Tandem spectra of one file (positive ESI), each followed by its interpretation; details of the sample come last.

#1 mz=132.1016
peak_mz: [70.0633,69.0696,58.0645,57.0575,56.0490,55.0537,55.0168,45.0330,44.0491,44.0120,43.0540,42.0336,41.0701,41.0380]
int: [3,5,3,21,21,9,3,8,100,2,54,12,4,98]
Likely formula C6H13NO2 ([M+H]+, ion C6H14NO2+). (p = 0.86). RT 0.5 min.
Possible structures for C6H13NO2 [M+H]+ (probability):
- 15% Leucine, CC(C)CC(N)C(=O)O
- 6% Norleucine, CCCCC(N)C(=O)O
- 79% something else
Peaks:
- 41.0380 = C3H5+ loss of C3H9NO2
- 42.0336 = C2H4N+ loss of C4H10O2
- 43.0540 = C3H7+ loss of C3H7NO2
- 44.0491 = C2H6N+ loss of C4H8O2
- 45.0330 = C2H5O+ loss of C4H9NO
- 55.0537 = C4H7+ loss of C2H7NO2
- 56.0490 = C3H6N+ loss of C3H8O2
- 69.0696 = C5H9+ loss of CH5NO2

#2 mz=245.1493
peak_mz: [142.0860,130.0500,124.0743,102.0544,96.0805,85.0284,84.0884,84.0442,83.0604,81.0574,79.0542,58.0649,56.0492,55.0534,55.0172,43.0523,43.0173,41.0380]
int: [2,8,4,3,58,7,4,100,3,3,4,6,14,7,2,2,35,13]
Likely formula C11H20N2O4 ([M+H]+, ion C11H21N2O4+). Class: Carboxylic acids and derivatives. (p = 0.93). RT 0.5 min.
Peaks:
- 41.0380 = C3H5+
- 43.0173 = C2H3O+
- 55.0534 = C4H7+
- 56.0492 = C3H6N+
- 58.0649 = C3H8N+
- 84.0442 = C4H6NO+
- 85.0284 = C4H5O2+
- 96.0805 = C6H10N+
- 124.0743 = C7H10NO+
- 130.0500 = C5H8NO3+

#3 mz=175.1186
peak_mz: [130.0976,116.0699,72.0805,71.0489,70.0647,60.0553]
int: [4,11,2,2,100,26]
Level 2: Arginine | C6H14N4O2 | [M+H]+ | N=C(N)NCCCC(N)C(=O)O Stereochemistry is not determined. (Organic acids and derivatives > Carboxylic acids and derivatives). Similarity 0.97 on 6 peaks. RT 0.6 min.
Peaks:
- 70.0647 = C4H8N+
- 71.0489 = C4H7O+
- 72.0805 = C4H10N+
- 116.0699 = C5H10NO2+ loss of CH5N3
- 130.0976 = C5H12N3O+ loss of CH3NO

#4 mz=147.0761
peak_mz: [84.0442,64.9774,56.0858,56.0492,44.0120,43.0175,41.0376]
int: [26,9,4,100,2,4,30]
Level 3: C5H10N2O3 | [M+H]+ | Glutamine or isomer | N=C(O)CCC(N)C(=O)O. Class: Carboxylic acids and derivatives. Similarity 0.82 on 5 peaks. RT 0.6 min.
Peaks:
- 41.0376 = C3H5+
- 44.0120 = CH2NO+
- 56.0492 = C3H6N+ loss of C2H5NO3
- 84.0442 = C4H6NO+ loss of CH5NO2

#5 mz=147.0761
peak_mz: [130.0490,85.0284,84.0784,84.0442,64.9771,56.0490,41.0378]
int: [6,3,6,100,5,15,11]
Glutamine, C5H10N2O3, [M+H]+, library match (level 2). SMILES N=C(O)CCC(N)C(=O)O Isomers are not excluded. (Organic acids and derivatives > Carboxylic acids and derivatives). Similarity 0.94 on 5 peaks. RT 0.6 min.
Peaks:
- 41.0378 = C3H5+
- 56.0490 = C3H6N+ loss of C2H5NO3
- 84.0442 = C4H6NO+ loss of CH5NO2
- 85.0284 = C4H5O2+ loss of CH6N2O
- 130.0490 = C5H8NO3+ loss of NH3

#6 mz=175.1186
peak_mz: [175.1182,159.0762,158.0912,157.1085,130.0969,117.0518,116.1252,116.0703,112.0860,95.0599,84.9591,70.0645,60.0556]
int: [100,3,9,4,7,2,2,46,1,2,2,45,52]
Putatively Arginine (C6H14N4O2, [M+H]+): C(CNC(=N)N)CC(N)C(=O)O. Class: Organic acids and derivatives / Carboxylic acids and derivatives. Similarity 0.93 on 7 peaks. RT 0.6 min.
Peaks:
- 70.0645 = C4H8N+
- 112.0860 = C5H10N3+ loss of CH5NO2
- 116.0703 = C5H10NO2+ loss of CH5N3
- 130.0969 = C5H12N3O+ loss of CH3NO
- 157.1085 = C6H13N4O+ loss of H2O
- 158.0912 = C6H12N3O2+ loss of NH3
- 175.1182 = C6H15N4O2+ (precursor)

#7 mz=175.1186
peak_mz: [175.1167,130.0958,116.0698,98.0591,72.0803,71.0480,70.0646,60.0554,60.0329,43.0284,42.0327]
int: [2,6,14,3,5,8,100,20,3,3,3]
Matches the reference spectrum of Arginine. Formula C6H14N4O2, ion [M+H]+, structure C(=N)(N)NCCCC(N)C(=O)O. Regioisomers cannot be ruled out by MS2. Belongs to Organic acids and derivatives > Carboxylic acids and derivatives. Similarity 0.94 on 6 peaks. RT 0.7 min.
Peaks:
- 70.0646 = C4H8N+
- 71.0480 = C4H7O+
- 72.0803 = C4H10N+
- 116.0698 = C5H10NO2+ loss of CH5N3
- 175.1167 = C6H15N4O2+ (precursor)

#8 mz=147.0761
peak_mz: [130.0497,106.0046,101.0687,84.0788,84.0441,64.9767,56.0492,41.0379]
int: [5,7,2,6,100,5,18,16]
Glutamine, C5H10N2O3, [M+H]+, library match (level 2). SMILES N=C(O)CCC(N)C(=O)O. Compound class: Organic acids and derivatives > Carboxylic acids and derivatives. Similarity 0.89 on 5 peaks. RT 0.7 min.
Peaks:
- 41.0379 = C3H5+
- 56.0492 = C3H6N+ loss of C2H5NO3
- 84.0441 = C4H6NO+ loss of CH5NO2
- 130.0497 = C5H8NO3+ loss of NH3

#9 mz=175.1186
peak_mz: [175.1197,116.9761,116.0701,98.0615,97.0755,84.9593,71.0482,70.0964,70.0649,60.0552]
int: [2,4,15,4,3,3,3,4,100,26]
Neutral formula C6H14N4O2 ([M+H]+); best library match Arginine, SMILES N=C(N)NCCCC(N)C(=O)O. Class: Carboxylic acids and derivatives. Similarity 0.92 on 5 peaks. RT 0.7 min.
Peaks:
- 70.0649 = C4H8N+
- 71.0482 = C4H7O+
- 116.0701 = C5H10NO2+ loss of CH5N3
- 175.1197 = C6H15N4O2+ (precursor)

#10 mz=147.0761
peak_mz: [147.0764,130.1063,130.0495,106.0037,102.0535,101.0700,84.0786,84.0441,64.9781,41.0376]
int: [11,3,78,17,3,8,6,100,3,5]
[M+H]+ of Glutamine (C5H10N2O3); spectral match. N=C(O)CCC(N)C(=O)O. Class: Organic acids and derivatives / Carboxylic acids and derivatives. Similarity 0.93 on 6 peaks. RT 0.7 min.
Peaks:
- 84.0441 = C4H6NO+ loss of CH5NO2
- 101.0700 = C4H9N2O+ loss of CH2O2
- 102.0535 = C4H8NO2+ loss of CH3NO
- 130.0495 = C5H8NO3+ loss of NH3
- 147.0764 = C5H11N2O3+ (precursor)

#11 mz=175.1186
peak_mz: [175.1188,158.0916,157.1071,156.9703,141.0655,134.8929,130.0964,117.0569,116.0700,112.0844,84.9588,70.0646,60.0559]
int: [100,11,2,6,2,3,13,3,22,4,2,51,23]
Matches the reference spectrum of Arginine. Formula C6H14N4O2, ion [M+H]+, structure N=C(N)NCCCC(N)C(=O)O. Belongs to Carboxylic acids and derivatives. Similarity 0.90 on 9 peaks. RT 0.8 min.
Peaks:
- 70.0646 = C4H8N+
- 116.0700 = C5H10NO2+ loss of CH5N3
- 130.0964 = C5H12N3O+ loss of CH3NO
- 157.1071 = C6H13N4O+ loss of H2O
- 158.0916 = C6H12N3O2+ loss of NH3
- 175.1188 = C6H15N4O2+ (precursor)

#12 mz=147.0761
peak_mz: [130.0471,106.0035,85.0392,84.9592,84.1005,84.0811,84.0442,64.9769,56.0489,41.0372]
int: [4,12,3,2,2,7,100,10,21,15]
Putatively Glutamine (C5H10N2O3, [M+H]+): N=C(O)CCC(N)C(=O)O. Compound class: Organic acids and derivatives / Carboxylic acids and derivatives. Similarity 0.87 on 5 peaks. RT 0.8 min.
Peaks:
- 56.0489 = C3H6N+ loss of C2H5NO3
- 84.0442 = C4H6NO+ loss of CH5NO2

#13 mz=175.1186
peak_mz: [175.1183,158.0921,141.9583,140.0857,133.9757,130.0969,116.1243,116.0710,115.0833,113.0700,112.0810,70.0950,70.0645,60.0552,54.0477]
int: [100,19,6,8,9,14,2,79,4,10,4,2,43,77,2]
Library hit: Arginine; C6H14N4O2; [M+H]+; N=C(N)NCCCC(N)C(=O)O. Stereochemistry is not determined. Belongs to Organic acids and derivatives / Carboxylic acids and derivatives. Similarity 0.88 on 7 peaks. RT 0.8 min.
Peaks:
- 70.0645 = C4H8N+
- 113.0700 = C5H9N2O+ loss of CH6N2O
- 116.0710 = C5H10NO2+ loss of CH5N3
- 130.0969 = C5H12N3O+ loss of CH3NO
- 158.0921 = C6H12N3O2+ loss of NH3
- 175.1183 = C6H15N4O2+ (precursor)

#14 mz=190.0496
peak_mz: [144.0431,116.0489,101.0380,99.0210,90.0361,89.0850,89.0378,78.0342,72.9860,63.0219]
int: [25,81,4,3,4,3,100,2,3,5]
Kynurenic acid, C10H7NO3, [M+H]+, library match (level 2). SMILES O=C(O)c1cc(=O)c2ccccc2[nH]1 Isomers are not excluded. Class: Organoheterocyclic compounds / Quinolines and derivatives. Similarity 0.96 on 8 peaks. RT 1.3 min.
Peaks:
- 63.0219 = C5H3+
- 89.0378 = C7H5+
- 101.0380 = C8H5+ loss of C2H3NO3
- 116.0489 = C8H6N+ loss of C2H2O3
- 144.0431 = C9H6NO+ loss of CH2O2

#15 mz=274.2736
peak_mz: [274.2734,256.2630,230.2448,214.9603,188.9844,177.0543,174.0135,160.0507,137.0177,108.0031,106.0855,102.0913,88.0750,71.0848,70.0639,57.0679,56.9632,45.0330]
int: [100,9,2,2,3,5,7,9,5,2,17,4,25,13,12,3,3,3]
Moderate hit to Lauryldiethanolamine, C(CCCCCCCCC)CCN(CCO)CCO; C16H35NO2 as [M+H]+. The formula is firmer than the structure. The spectrum does not place double bonds or branches. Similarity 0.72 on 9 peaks. RT 1.6 min.
Peaks:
- 70.0639 = C4H8N+
- 71.0848 = C5H11+
- 88.0750 = C4H10NO+
- 102.0913 = C5H12NO+
- 106.0855 = C4H12NO2+
- 256.2630 = C16H34NO+ loss of H2O
- 274.2734 = C16H36NO2+ (precursor)

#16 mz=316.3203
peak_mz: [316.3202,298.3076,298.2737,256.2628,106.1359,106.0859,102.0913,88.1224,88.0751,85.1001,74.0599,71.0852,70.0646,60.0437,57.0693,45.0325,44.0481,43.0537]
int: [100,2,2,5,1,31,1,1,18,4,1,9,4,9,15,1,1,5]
Ion formula C19H42NO2+; adduct and structure open. (p = 1.00). RT 1.7 min.
Peaks:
- 43.0537 = C3H7+
- 57.0693 = C4H9+
- 71.0852 = C5H11+
- 85.1001 = C6H13+
- 256.2628 = C16H34NO+ loss of C3H8O
- 298.3076 = C19H40NO+ loss of H2O
- 316.3202 = C19H42NO2+ (precursor)

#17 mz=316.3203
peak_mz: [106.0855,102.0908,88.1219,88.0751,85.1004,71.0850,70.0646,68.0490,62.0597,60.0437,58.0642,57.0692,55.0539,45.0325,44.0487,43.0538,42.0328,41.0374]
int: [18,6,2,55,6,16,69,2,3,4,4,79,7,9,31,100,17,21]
Likely formula C19H41NO2 ([M+H]+, ion C19H42NO2+). Class: Organonitrogen compounds. (p = 0.94). RT 1.7 min.
Possible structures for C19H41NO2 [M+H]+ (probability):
- 44% 2-[2-hydroxyethyl(pentadecyl)amino]ethanol, CCCCCCCCCCCCCCCN(CCO)CCO
- 4% 2-[2-hydroxyethyl(13-methyltetradecyl)amino]ethanol, CC(C)CCCCCCCCCCCCN(CCO)CCO
- 52% something else
Peaks:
- 41.0374 = C3H5+
- 42.0328 = C2H4N+
- 43.0538 = C3H7+
- 44.0487 = C2H6N+
- 45.0325 = C2H5O+
- 55.0539 = C4H7+
- 57.0692 = C4H9+
- 60.0437 = C2H6NO+
- 70.0646 = C4H8N+
- 71.0850 = C5H11+
- 85.1004 = C6H13+
- 88.0751 = C4H10NO+
- 102.0908 = C5H12NO+
- 106.0855 = C4H12NO2+

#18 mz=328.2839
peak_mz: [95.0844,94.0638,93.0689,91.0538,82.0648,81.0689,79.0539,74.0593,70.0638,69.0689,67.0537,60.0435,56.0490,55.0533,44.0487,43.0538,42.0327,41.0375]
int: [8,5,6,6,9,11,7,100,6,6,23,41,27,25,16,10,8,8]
Likely formula C19H37NO3 ([M+H]+, ion C19H38NO3+). (p = 0.97). RT 1.7 min.
Peaks:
- 41.0375 = C3H5+
- 42.0327 = C2H4N+
- 43.0538 = C3H7+
- 44.0487 = C2H6N+
- 55.0533 = C4H7+
- 56.0490 = C3H6N+
- 60.0435 = C2H6NO+
- 67.0537 = C5H7+
- 69.0689 = C5H9+
- 70.0638 = C4H8N+
- 74.0593 = C3H8NO+
- 79.0539 = C6H7+
- 81.0689 = C6H9+
- 82.0648 = C5H8N+
- 91.0538 = C7H7+
- 93.0689 = C7H9+
- 94.0638 = C6H8N+
- 95.0844 = C7H11+

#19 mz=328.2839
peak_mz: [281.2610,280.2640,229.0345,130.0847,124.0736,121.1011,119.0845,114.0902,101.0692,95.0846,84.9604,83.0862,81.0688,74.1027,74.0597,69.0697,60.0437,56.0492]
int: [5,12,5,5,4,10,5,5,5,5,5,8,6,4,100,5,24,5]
Level 3: related to the [M+H]+ ion of 3-hydroxyhexadecanoyl serine, CCCCCCCCCCCCCC(O)CC(=O)NC(CO)C(=O)O, with -O2 (-31.9898 Da). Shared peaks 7, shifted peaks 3. Formula C19H37NO3, [M+H]+. The link is tentative. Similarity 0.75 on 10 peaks. RT 1.8 min.
Peaks:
- 56.0492 = C3H6N+
- 60.0437 = C2H6NO+
- 69.0697 = C5H9+
- 74.0597 = C3H8NO+
- 81.0688 = C6H9+
- 83.0862 = C6H11+
- 95.0846 = C7H11+
- 121.1011 = C9H13+

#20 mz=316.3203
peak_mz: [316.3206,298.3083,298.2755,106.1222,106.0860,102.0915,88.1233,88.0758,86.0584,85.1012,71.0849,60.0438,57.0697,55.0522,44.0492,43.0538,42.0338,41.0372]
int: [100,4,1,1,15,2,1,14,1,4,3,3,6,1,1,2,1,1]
Ion formula C19H42NO2+; adduct and structure open. (p = 1.00). RT 1.8 min.
Peaks:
- 43.0538 = C3H7+
- 57.0697 = C4H9+
- 71.0849 = C5H11+
- 85.1012 = C6H13+
- 298.3083 = C19H40NO+ loss of H2O
- 316.3206 = C19H42NO2+ (precursor)

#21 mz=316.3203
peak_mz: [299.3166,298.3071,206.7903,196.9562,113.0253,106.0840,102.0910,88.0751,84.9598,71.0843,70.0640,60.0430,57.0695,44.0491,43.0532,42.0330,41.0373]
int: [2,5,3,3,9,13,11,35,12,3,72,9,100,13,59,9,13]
Likely formula C19H41NO2 ([M+H]+, ion C19H42NO2+). Class: Organonitrogen compounds. (p = 0.93). RT 1.9 min.
Possible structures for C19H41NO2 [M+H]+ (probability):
- 44% 2-[2-hydroxyethyl(pentadecyl)amino]ethanol, CCCCCCCCCCCCCCCN(CCO)CCO
- 4% 2-[2-hydroxyethyl(13-methyltetradecyl)amino]ethanol, CC(C)CCCCCCCCCCCCN(CCO)CCO
- 52% something else
Peaks:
- 41.0373 = C3H5+
- 42.0330 = C2H4N+
- 43.0532 = C3H7+
- 44.0491 = C2H6N+
- 57.0695 = C4H9+
- 70.0640 = C4H8N+
- 88.0751 = C4H10NO+
- 102.0910 = C5H12NO+

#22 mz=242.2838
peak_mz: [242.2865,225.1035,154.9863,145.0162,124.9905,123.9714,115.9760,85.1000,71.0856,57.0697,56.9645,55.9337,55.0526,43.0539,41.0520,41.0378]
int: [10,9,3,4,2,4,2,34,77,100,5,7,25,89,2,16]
Ion formula C16H36N+; adduct and structure open. Class: Organonitrogen compounds. (p = 1.00). RT 1.9 min.
Peaks:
- 41.0378 = C3H5+
- 43.0539 = C3H7+
- 57.0697 = C4H9+
- 71.0856 = C5H11+
- 85.1000 = C6H13+

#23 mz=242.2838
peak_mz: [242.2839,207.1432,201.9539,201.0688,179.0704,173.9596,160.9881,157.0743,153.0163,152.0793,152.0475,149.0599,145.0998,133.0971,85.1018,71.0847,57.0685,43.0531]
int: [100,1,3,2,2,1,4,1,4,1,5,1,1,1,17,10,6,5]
Ion formula C16H36N+; adduct and structure open. Class: Organonitrogen compounds. (p = 1.00). RT 2.0 min.
Peaks:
- 43.0531 = C3H7+
- 71.0847 = C5H11+
- 85.1018 = C6H13+
- 242.2839 = C16H36N+ (precursor)

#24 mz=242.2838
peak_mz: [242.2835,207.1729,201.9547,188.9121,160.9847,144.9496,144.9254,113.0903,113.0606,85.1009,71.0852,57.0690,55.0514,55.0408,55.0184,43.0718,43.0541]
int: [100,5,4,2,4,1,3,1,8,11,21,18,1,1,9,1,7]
Ion formula C16H36N+; adduct and structure open. Class: Organonitrogen compounds. (p = 1.00). RT 2.0 min.
Peaks:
- 43.0541 = C3H7+
- 57.0690 = C4H9+
- 71.0852 = C5H11+
- 85.1009 = C6H13+
- 242.2835 = C16H36N+ (precursor)

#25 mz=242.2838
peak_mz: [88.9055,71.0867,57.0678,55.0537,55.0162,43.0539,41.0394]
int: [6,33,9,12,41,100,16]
Ion formula C16H36N+; adduct and structure open. Class: Organonitrogen compounds. (p = 1.00). RT 2.0 min.
Peaks:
- 41.0394 = C3H5+
- 43.0539 = C3H7+
- 55.0537 = C4H7+

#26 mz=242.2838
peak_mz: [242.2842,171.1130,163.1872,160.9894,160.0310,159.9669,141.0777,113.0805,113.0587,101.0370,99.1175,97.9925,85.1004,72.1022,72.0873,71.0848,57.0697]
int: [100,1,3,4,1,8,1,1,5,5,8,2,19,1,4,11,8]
Ion formula C16H36N+; adduct and structure open. Class: Organonitrogen compounds. (p = 1.00). RT 2.1 min.
Peaks:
- 57.0697 = C4H9+
- 71.0848 = C5H11+
- 85.1004 = C6H13+
- 99.1175 = C7H15+
- 242.2842 = C16H36N+ (precursor)

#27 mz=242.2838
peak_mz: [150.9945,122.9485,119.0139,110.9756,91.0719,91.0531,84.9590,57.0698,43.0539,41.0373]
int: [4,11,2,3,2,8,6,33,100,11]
Ion formula C16H36N+; adduct and structure open. Class: Organonitrogen compounds. (p = 1.00). RT 2.1 min.
Peaks:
- 41.0373 = C3H5+
- 43.0539 = C3H7+
- 57.0698 = C4H9+

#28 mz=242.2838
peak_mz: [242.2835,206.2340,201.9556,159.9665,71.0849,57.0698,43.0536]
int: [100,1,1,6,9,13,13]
Ion formula C16H36N+; adduct and structure open. Class: Organonitrogen compounds. (p = 1.00). RT 2.2 min.
Peaks:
- 43.0536 = C3H7+
- 57.0698 = C4H9+
- 71.0849 = C5H11+
- 242.2835 = C16H36N+ (precursor)

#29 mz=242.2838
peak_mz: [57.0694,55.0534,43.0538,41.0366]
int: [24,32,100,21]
Ion formula C16H36N+; adduct and structure open. Class: Organonitrogen compounds. (p = 1.00). RT 2.2 min.
Peaks:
- 43.0538 = C3H7+
- 55.0534 = C4H7+
- 57.0694 = C4H9+

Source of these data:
Sample origin: Thapsia garganica
Preparation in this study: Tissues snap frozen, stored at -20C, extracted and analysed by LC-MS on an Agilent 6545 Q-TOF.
Data set: Thapsia Chemical Defense
Keywords: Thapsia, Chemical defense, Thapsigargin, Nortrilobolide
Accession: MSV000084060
